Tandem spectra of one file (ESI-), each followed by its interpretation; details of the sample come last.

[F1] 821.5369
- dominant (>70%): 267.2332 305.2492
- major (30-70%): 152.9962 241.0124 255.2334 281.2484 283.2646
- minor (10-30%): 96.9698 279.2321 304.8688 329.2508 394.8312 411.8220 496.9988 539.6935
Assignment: PG 20:3_20:3, C46H79O10P, [M-H]-; phosphatidylglycerol (or its isomer BMP) by its class-specific fragments. Double-bond positions are not determined.
Peak formulas, by exact mass: 305.2492: C20H33O2- | 283.2646: C18H35O2- | 281.2484: C18H33O2- | 267.2332: C17H31O2- | 255.2334: C16H31O2- | 241.0124: C6H10O8P- | 152.9962: C3H6O5P- | 96.9698: H2O4P-

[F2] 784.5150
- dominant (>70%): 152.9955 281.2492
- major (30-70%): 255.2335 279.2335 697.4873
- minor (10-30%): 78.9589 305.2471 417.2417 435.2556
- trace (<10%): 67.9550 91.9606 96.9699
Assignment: Ion C42H75NO10P-, likely [M-H]- of C42H76NO10P; structure open. Likely class: Glycerophospholipids.
Peak formulas, by exact mass: 435.2556: C24H38NO4P-• | 417.2417: C21H38O6P- | 281.2492: C18H33O2- | 279.2335: C18H31O2- | 255.2335: C16H31O2- | 152.9955: C3H6O5P- | 96.9699: H2O4P- | 78.9589: O3P-

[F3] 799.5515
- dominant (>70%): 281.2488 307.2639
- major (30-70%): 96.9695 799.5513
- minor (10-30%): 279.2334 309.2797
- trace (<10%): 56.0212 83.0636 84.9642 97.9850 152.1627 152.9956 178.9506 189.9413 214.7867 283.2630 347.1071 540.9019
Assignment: Head-group and chain ions give phosphatidylglycerol (or its isomer BMP): PG 18:1_20:2, C44H81O10P, [M-H]-.
Peak formulas, by exact mass: 799.5513: C44H80O10P- precursor | 309.2797: C20H37O2- | 307.2639: C20H35O2- | 281.2488: C18H33O2- | 279.2334: C18H31O2- | 152.9956: C3H6O5P- | 96.9695: H2O4P-

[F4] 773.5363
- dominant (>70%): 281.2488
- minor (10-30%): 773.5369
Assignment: [M-H]- of PG 18:1_18:1, C42H79O10P (rule-based lipid annotation).
Peak formulas, by exact mass: 773.5369: C42H78O10P- precursor | 281.2488: C18H33O2-

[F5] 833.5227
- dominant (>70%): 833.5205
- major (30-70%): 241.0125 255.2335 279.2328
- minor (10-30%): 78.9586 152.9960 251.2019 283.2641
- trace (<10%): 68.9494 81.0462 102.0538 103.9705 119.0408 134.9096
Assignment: phosphatidylinositol; PI 16:0_18:2; C43H79O13P; [M-H]-.
Peak formulas, by exact mass: 833.5205: C43H78O13P- precursor | 283.2641: C18H35O2- | 279.2328: C18H31O2- | 255.2335: C16H31O2- | 251.2019: C16H27O2- | 241.0125: C6H10O8P- | 152.9960: C3H6O5P- | 78.9586: O3P-

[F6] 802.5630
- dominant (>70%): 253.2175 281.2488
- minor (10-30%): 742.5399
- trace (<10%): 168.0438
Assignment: PC 16:1_18:1, C42H80NO8P, [M+HCOO]-; phosphatidylcholine by its class-specific fragments.
Peak formulas, by exact mass: 742.5399: C41H77NO8P- loss of C2H4O2 | 281.2488: C18H33O2- | 253.2175: C16H29O2- | 168.0438: C4H11NO4P-

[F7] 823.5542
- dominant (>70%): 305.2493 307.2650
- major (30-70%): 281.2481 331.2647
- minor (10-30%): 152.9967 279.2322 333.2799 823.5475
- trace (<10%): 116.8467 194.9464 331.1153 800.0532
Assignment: [M-H]- of PG 40:5, C46H81O10P (rule-based lipid annotation). Sum composition; the individual chains are not resolved.
Peak formulas, by exact mass: 823.5475: C46H80O10P- precursor | 333.2799: C22H37O2- | 331.2647: C22H35O2- | 307.2650: C20H35O2- | 305.2493: C20H33O2- | 281.2481: C18H33O2- | 279.2322: C18H31O2- | 152.9967: C3H6O5P-

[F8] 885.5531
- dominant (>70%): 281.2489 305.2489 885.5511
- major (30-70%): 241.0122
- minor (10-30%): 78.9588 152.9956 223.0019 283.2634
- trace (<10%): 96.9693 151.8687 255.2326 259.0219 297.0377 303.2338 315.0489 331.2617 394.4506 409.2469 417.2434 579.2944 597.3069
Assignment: Lipid: PI 18:1_20:3 (C47H83O13P, [M-H]-). Double-bond positions are not determined.
Peak formulas, by exact mass: 885.5511: C47H82O13P- precursor | 597.3069: C27H50O12P- | 579.2944: C27H48O11P- | 417.2434: C28H33O3- | 315.0489: C9H16O10P- | 305.2489: C20H33O2- | 303.2338: C20H31O2- | 297.0377: C9H14O9P- | 283.2634: C18H35O2- | 281.2489: C18H33O2- | 259.0219: C6H12O9P- | 255.2326: C16H31O2- | 241.0122: C6H10O8P- | 223.0019: C6H8O7P- | 152.9956: C3H6O5P- | 96.9693: H2O4P- | 78.9588: O3P-

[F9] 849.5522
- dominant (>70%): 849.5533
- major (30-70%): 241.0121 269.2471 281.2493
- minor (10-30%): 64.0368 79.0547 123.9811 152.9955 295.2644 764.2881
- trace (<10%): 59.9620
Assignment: [M-H]- of PI 17:0_18:1, C44H83O13P (rule-based lipid annotation).
Peak formulas, by exact mass: 849.5533: C44H82O13P- precursor | 295.2644: C19H35O2- | 281.2493: C18H33O2- | 241.0121: C6H10O8P- | 152.9955: C3H6O5P- | 79.0547: C6H7-

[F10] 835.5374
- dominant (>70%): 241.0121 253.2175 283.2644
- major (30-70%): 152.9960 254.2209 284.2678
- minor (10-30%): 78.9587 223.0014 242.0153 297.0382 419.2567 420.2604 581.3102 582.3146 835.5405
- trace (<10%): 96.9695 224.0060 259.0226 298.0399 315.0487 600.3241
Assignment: PI 16:1_18:0, C43H81O13P, [M-H]-; phosphatidylinositol by its class-specific fragments.
Peak formulas, by exact mass: 835.5405: C43H80O13P- precursor | 581.3102: C27H50O11P- | 419.2567: C21H40O6P- | 315.0487: C9H16O10P- | 297.0382: C9H14O9P- | 283.2644: C18H35O2- | 259.0226: C6H12O9P- | 253.2175: C16H29O2- | 241.0121: C6H10O8P- | 223.0014: C6H8O7P- | 152.9960: C3H6O5P- | 96.9695: H2O4P- | 78.9587: O3P-

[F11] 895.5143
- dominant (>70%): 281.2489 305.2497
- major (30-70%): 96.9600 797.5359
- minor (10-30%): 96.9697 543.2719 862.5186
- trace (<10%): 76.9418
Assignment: [M+Cl]- of PI 36:3, C45H81O13P. This ion alone may not settle the call.
Peak formulas, by exact mass: 797.5359: C45H78ClO9- loss of H3PO4 | 305.2497: C20H33O2- | 281.2489: C18H33O2-

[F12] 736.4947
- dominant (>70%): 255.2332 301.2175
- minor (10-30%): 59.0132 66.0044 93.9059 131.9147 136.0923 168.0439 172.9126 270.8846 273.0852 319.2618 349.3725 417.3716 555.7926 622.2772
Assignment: [M-H]- of PE 36:5, C41H72NO8P.
Peak formulas, by exact mass: 301.2175: C20H29O2- | 255.2332: C16H31O2- | 168.0439: C4H11NO4P- | 59.0132: C2H3O2-

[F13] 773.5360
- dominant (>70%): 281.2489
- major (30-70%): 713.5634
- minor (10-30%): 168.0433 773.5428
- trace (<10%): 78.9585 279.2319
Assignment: Ion C42H78O10P-, likely [M-H]- of C42H79O10P; structure open.
Peak formulas, by exact mass: 773.5428: C42H78O10P- precursor | 281.2489: C18H33O2- | 168.0433: C8H8O4-• | 78.9585: O3P-

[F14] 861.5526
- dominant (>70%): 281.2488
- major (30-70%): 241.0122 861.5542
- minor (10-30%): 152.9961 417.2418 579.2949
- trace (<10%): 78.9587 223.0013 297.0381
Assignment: phosphatidylinositol; PI 18:1_18:1; C45H83O13P; [M-H]-.
Peak formulas, by exact mass: 861.5542: C45H82O13P- precursor | 579.2949: C27H48O11P- | 417.2418: C21H38O6P- | 297.0381: C9H14O9P- | 281.2488: C18H33O2- | 241.0122: C6H10O8P- | 223.0013: C6H8O7P- | 152.9961: C3H6O5P- | 78.9587: O3P-

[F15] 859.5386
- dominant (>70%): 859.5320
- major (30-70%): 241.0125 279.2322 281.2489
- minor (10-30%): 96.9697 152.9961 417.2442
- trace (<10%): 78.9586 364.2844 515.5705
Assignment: Fragments are those of a phosphatidylinositol. Mass fits PI 18:1_18:2, C45H81O13P, as [M-H]-. Chain lengths come from the fragments; sn-positions and double-bond positions are open.
Peak formulas, by exact mass: 859.5320: C45H80O13P- precursor | 417.2442: C28H33O3- | 281.2489: C18H33O2- | 279.2322: C18H31O2- | 241.0125: C6H10O8P- | 152.9961: C3H6O5P- | 96.9697: H2O4P- | 78.9586: O3P-

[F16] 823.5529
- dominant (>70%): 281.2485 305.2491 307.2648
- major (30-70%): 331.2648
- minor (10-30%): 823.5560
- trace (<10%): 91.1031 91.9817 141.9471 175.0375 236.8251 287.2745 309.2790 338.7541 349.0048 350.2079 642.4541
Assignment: Ion C46H80O10P-, likely [M-H]- of C46H81O10P; structure open.
Peak formulas, by exact mass: 823.5560: C46H80O10P- precursor | 331.2648: C22H35O2- | 307.2648: C20H35O2- | 305.2491: C20H33O2- | 287.2745: C21H35- | 281.2485: C18H33O2- | 175.0375: C3H12O6P-

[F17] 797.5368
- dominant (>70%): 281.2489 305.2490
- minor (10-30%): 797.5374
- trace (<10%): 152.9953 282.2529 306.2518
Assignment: Lipid: PG 18:1_20:3 (C44H79O10P, [M-H]-).
Peak formulas, by exact mass: 797.5374: C44H78O10P- precursor | 305.2490: C20H33O2- | 281.2489: C18H33O2- | 152.9953: C3H6O5P-

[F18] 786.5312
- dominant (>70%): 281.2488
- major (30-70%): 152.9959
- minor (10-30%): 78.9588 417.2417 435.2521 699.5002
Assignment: Level 3: PS 18:1_18:1 | C42H78NO10P | [M-H]-.
Peak formulas, by exact mass: 435.2521: C21H40O7P- | 417.2417: C21H38O6P- | 281.2488: C18H33O2- | 152.9959: C3H6O5P- | 78.9588: O3P-

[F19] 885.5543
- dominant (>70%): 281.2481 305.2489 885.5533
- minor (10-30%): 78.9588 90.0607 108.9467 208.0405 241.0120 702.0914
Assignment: PI 18:1_20:3, C47H83O13P, [M-H]-; phosphatidylinositol by its class-specific fragments. Double-bond positions are not determined.
Peak formulas, by exact mass: 885.5533: C47H82O13P- precursor | 305.2489: C20H33O2- | 281.2481: C18H33O2- | 241.0120: C6H10O8P- | 78.9588: O3P-

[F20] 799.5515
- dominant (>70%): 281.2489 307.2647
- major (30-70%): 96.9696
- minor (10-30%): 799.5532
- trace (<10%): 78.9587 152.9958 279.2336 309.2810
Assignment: [M-H]- of PG 18:1_20:2, C44H81O10P (rule-based lipid annotation). Chain lengths come from the fragments; sn-positions and double-bond positions are open.
Peak formulas, by exact mass: 799.5532: C44H80O10P- precursor | 309.2810: C20H37O2- | 307.2647: C20H35O2- | 281.2489: C18H33O2- | 279.2336: C18H31O2- | 152.9958: C3H6O5P- | 96.9696: H2O4P- | 78.9587: O3P-

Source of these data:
Source: Homo sapiens
MS platform: Thermo Q Exactive Orbitrap
Strain: LNCaP AI
Material: LNCaP AI cells
Method: negative polarity, reversed-phase C18
Extract: butanol-methanol (1:1)
This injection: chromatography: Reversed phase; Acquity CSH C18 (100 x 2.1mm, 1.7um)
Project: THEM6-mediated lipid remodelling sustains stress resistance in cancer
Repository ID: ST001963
